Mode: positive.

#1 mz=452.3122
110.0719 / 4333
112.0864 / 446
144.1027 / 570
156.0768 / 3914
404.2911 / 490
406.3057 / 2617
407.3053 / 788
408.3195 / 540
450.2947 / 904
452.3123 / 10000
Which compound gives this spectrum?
C24H42N3O5+; most likely C24H41N3O5 as [M+H]+. No structure assigned. Class: Carboxylic acids and derivatives. RT 4.9 min.
Annotated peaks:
  110.0719 C5H8N3+
  112.0864 C5H10N3+
  144.1027 C7H14NO2+
  156.0768 C6H10N3O2+
  404.2911 C23H38N3O3+ loss of CH4O2
  406.3057 C23H40N3O3+ loss of CH2O2
  452.3123 C24H42N3O5+ precursor
Structure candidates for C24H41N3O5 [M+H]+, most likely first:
  O=C(O)CCCCCCCCCCCCCCCCC(=O)NC(Cc1cnc[nH]1)C(=O)O (in silico) (12%)
  O=C(CCCCCCCC1OC1CCCCCCCCO)NC(Cc1cnc[nH]1)C(=O)O (in silico) (4%)
  other (84%)

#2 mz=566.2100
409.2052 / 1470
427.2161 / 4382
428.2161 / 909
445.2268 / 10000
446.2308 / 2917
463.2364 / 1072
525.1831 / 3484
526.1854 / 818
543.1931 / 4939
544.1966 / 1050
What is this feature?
No confident match or formula. RT 5.0 min.

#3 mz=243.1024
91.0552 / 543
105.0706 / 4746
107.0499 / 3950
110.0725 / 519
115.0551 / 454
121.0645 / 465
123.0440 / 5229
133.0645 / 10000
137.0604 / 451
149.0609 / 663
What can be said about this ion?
Putatively Equol (C15H14O3, [M+H]+): Oc1ccc(C2COc3cc(O)ccc3C2)cc1. Class: Phenylpropanoids and polyketides / Isoflavonoids. RT 5.0 min.
Annotated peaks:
  105.0706 C8H9+
  107.0499 C7H7O+ hydroxybenzyl
  123.0440 C7H7O2+
  133.0645 C9H9O+
  149.0609 C9H9O2+ (piece *C1COc2cc(O)ccc2C1)

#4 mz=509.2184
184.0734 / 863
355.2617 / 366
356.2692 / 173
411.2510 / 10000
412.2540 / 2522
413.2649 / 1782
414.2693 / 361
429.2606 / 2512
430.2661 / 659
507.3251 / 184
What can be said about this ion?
C24H38NaO8S+; most likely C24H38O8S as [M+Na]+. No structure assigned. Class: Steroids and steroid derivatives. RT 5.1 min.
Annotated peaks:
  411.2510 C24H36NaO4+ loss of H2O4S
  429.2606 C24H38NaO5+ loss of SO3
Structure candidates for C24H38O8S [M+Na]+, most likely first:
  CC(CCC(=O)O)C1CCC2C3C(O)CC4CC(OS(=O)(=O)O)CCC4(C)C3CC(=O)C12C (in silico) (13%)
  CC(CCC(=O)O)C1CCC2C3C(OS(=O)(=O)O)CC4CC(=O)CCC4(C)C3CC(O)C12C (13%)
  CC(CCC(=O)O)C1CCC2C3C(=O)CC4CC(O)CCC4(C)C3CC(OS(=O)(=O)O)C12C (in silico) (3%)
  other (71%)

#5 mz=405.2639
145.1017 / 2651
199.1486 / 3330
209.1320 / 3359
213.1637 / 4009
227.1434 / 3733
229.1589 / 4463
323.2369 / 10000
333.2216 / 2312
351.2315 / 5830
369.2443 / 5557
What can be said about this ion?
C24H37O5+; most likely C24H36O5 as [M+H]+. No structure assigned. Class: Steroids and steroid derivatives. RT 5.3 min.
Annotated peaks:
  145.1017 C11H13+
  199.1486 C15H19+
  209.1320 C16H17+
  213.1637 C16H21+
  227.1434 C16H19O+
  229.1589 C16H21O+
  323.2369 C23H31O+ loss of CH6O4
  333.2216 C24H29O+ loss of H8O4
  351.2315 C24H31O2+ loss of 3 H2O
  369.2443 C24H33O3+ loss of 2 H2O
Structure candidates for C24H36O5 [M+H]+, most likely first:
  7beta-hydroxy-3,12-dioxo-5beta-cholan-24-oate, CC(CCC(=O)O)C1CCC2C3C(O)CC4CC(=O)CCC4(C)C3CC(=O)C12C (10%)
  other (90%)

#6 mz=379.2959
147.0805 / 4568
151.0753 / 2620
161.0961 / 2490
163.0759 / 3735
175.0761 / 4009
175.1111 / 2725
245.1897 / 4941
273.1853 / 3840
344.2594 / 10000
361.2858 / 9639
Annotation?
C22H39N2O3+; most likely C22H38N2O3 as [M+H]+. No structure assigned. RT 5.4 min.
Annotated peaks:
  147.0805 C10H11O+
  151.0753 C9H11O2+
  161.0961 C11H13O+
  163.0759 C10H11O2+
  175.0761 C11H11O2+
  175.1111 C12H15O+
  245.1897 C17H25O+
  344.2594 C22H34NO2+ loss of H2O + NH3
  361.2858 C22H37N2O2+ loss of H2O

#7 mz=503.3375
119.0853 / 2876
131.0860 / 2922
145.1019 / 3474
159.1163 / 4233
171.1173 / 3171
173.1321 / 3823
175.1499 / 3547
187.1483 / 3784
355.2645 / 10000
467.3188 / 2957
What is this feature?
Ion formula C30H47O6+; adduct and structure open. RT 5.4 min.
Annotated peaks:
  119.0853 C9H11+
  131.0860 C10H11+
  145.1019 C11H13+
  159.1163 C12H15+
  171.1173 C13H15+
  173.1321 C13H17+
  187.1483 C14H19+
  355.2645 C24H35O2+

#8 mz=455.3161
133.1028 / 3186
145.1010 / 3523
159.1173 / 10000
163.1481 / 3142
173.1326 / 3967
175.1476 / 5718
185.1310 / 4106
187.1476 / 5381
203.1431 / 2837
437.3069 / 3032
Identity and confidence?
Ion formula C29H43O4+; adduct and structure open. RT 5.7 min.
Annotated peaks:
  145.1010 C11H13+
  159.1173 C12H15+
  163.1481 C12H19+
  173.1326 C13H17+
  175.1476 C13H19+
  187.1476 C14H19+
  203.1431 C14H19O+
  437.3069 C29H41O3+ loss of H2O

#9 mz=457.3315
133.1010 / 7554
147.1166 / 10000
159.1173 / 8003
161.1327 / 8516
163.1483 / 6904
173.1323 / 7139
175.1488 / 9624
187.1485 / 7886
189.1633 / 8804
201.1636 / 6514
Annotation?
C29H45O4+; most likely C29H44O4 as [M+H]+. No structure assigned. RT 5.8 min.
Annotated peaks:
  133.1010 C10H13+
  147.1166 C11H15+
  159.1173 C12H15+
  161.1327 C12H17+
  163.1483 C12H19+
  173.1323 C13H17+
  175.1488 C13H19+
  187.1485 C14H19+
  189.1633 C14H21+
  201.1636 C15H21+
Structure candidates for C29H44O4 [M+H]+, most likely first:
  30-Norhederagenin, C=C1CCC2(C(=O)O)CCC3(C)C(=CCC4C5(C)CCC(O)C(C)(CO)C5CCC43C)C2C1 (17%)
  other (83%)

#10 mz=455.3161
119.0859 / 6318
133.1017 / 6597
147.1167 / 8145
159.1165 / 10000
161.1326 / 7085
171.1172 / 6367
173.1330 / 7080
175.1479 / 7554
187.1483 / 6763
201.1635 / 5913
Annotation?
Ion formula C29H43O4+; adduct and structure open. RT 6.1 min.
Annotated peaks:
  119.0859 C9H11+
  133.1017 C10H13+
  147.1167 C11H15+
  159.1165 C12H15+
  161.1326 C12H17+
  171.1172 C13H15+
  173.1330 C13H17+
  175.1479 C13H19+
  187.1483 C14H19+
  201.1635 C15H21+

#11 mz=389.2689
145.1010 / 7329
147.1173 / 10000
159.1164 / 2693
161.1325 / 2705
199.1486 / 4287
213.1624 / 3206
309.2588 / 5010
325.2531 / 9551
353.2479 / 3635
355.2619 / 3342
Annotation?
Ion formula C24H37O4+; adduct and structure open. Class: Steroids and steroid derivatives. RT 6.2 min.
Annotated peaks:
  145.1010 C11H13+
  147.1173 C11H15+
  159.1164 C12H15+
  161.1325 C12H17+
  199.1486 C15H19+
  309.2588 C23H33+ loss of CH4O4
  325.2531 C23H33O+ loss of CH2O2 + H2O
  353.2479 C24H33O2+ loss of 2 H2O

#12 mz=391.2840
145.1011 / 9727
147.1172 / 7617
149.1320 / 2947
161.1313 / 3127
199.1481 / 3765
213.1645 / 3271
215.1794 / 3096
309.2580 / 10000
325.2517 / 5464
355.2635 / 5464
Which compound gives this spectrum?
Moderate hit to 12-Ketolithocholic acid, CC(CCC(=O)O)C1CCC2C3CCC4CC(O)CCC4(C)C3CC(=O)C12C; C24H38O4 as [M+H]+. The formula is firmer than the structure. (Steroids and steroid derivatives). RT 6.3 min.
Annotated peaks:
  145.1011 C11H13+
  147.1172 C11H15+
  149.1320 C11H17+
  199.1481 C15H19+
  213.1645 C16H21+
  215.1794 C16H23+
  309.2580 C23H33+ loss of CH6O4
  355.2635 C24H35O2+ loss of 2 H2O

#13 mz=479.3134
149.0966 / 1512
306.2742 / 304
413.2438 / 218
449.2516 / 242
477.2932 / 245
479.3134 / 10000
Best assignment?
Ion formula C29H44NaO4+; adduct and structure open. Another ion of the same compound would help confirm this. RT 6.8 min.
Annotated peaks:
  149.0966 C10H13O+
  479.3134 C29H44NaO4+ precursor

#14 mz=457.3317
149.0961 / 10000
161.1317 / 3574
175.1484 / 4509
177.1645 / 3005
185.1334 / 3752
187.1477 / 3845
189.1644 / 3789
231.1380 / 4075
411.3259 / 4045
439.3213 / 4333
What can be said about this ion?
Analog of Betulonic acid (C=C(C)C1CCC2(C(=O)O)CCC3(C)C(CCC4C5(C)CCC(=O)C(C)(C)C5CCC43C)C12); mass difference +1.9793, +O -CH2. Ion C29H45O4+, neutral C29H44O4. The formula is firmer than the structure. RT 6.8 min.
Annotated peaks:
  149.0961 C10H13O+
  175.1484 C13H19+
  177.1645 C13H21+
  185.1334 C14H17+
  187.1477 C14H19+
  189.1644 C14H21+
  411.3259 C28H43O2+ loss of CH2O2
  439.3213 C29H43O3+ loss of H2O

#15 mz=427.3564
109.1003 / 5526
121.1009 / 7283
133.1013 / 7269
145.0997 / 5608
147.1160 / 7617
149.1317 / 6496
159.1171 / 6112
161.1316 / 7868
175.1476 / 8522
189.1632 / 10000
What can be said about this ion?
Ion formula C29H47O2+; adduct and structure open. RT 7.0 min.
Annotated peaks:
  121.1009 C9H13+
  133.1013 C10H13+
  159.1171 C12H15+
  175.1476 C13H19+
  189.1632 C14H21+

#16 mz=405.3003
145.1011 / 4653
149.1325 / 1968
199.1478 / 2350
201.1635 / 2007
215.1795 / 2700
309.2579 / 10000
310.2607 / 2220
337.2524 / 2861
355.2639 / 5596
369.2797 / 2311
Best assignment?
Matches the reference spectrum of methyl (3alpha)-3-hydroxy-12-oxocholan-24-oate. Formula C25H40O4, ion [M+H]+, structure COC(=O)CCC(C)C1CCC2C3CCC4CC(O)CCC4(C)C3CC(=O)C12C. Belongs to Lipids and lipid-like molecules / Steroids and steroid derivatives. RT 7.1 min.
Annotated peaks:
  145.1011 C11H13+
  149.1325 C11H17+
  199.1478 C15H19+
  201.1635 C15H21+
  215.1795 C16H23+
  309.2579 C23H33+ loss of C2H8O4
  337.2524 C24H33O+ loss of CH8O3
  355.2639 C24H35O2+ loss of CH6O2
  369.2797 C25H37O2+ loss of 2 H2O

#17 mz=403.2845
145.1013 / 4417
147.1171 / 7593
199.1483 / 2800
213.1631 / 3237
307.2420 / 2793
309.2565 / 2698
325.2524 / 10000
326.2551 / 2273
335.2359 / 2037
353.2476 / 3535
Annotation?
Ion formula C25H39O4+; adduct and structure open. Class: Steroids and steroid derivatives. RT 7.2 min.
Annotated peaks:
  145.1013 C11H13+
  147.1171 C11H15+
  199.1483 C15H19+
  307.2420 C23H31+ loss of C2H8O4
  325.2524 C23H33O+ loss of C2H6O3
  353.2476 C24H33O2+ loss of CH6O2

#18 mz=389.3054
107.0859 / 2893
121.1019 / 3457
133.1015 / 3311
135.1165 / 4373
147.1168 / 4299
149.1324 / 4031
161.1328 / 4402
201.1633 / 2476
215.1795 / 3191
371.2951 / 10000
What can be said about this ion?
Ion formula C25H41O3+; adduct and structure open. Class: Steroids and steroid derivatives. RT 7.4 min.
Annotated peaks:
  107.0859 C8H11+
  121.1019 C9H13+
  133.1015 C10H13+
  135.1165 C10H15+
  147.1168 C11H15+
  149.1324 C11H17+
  161.1328 C12H17+
  201.1633 C15H21+
  215.1795 C16H23+
  371.2951 C25H39O2+ loss of H2O
Structure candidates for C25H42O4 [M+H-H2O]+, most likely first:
  Methyl Deoxycholate, COC(=O)CCC(C)C1CCC2C3CCC4CC(O)CCC4(C)C3CC(O)C12C (23%)
  COC1CCC2(C)C(CCC3C2CC(O)C2(C)C(C(C)CCC(=O)O)CCC32)C1 (3%)
  other (74%)

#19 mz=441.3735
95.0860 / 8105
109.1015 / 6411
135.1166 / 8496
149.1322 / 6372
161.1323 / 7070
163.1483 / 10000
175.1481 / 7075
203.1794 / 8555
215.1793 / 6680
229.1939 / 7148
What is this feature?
Ion formula C30H49O2+; adduct and structure open. Class: Prenol lipids. RT 7.7 min.
Annotated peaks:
  95.0860 C7H11+
  109.1015 C8H13+
  135.1166 C10H15+
  149.1322 C11H17+
  161.1323 C12H17+
  163.1483 C12H19+
  175.1481 C13H19+
  203.1794 C15H23+
  215.1793 C16H23+

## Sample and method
Species: Mus musculus
Mass spectrometer: maXis
Preparation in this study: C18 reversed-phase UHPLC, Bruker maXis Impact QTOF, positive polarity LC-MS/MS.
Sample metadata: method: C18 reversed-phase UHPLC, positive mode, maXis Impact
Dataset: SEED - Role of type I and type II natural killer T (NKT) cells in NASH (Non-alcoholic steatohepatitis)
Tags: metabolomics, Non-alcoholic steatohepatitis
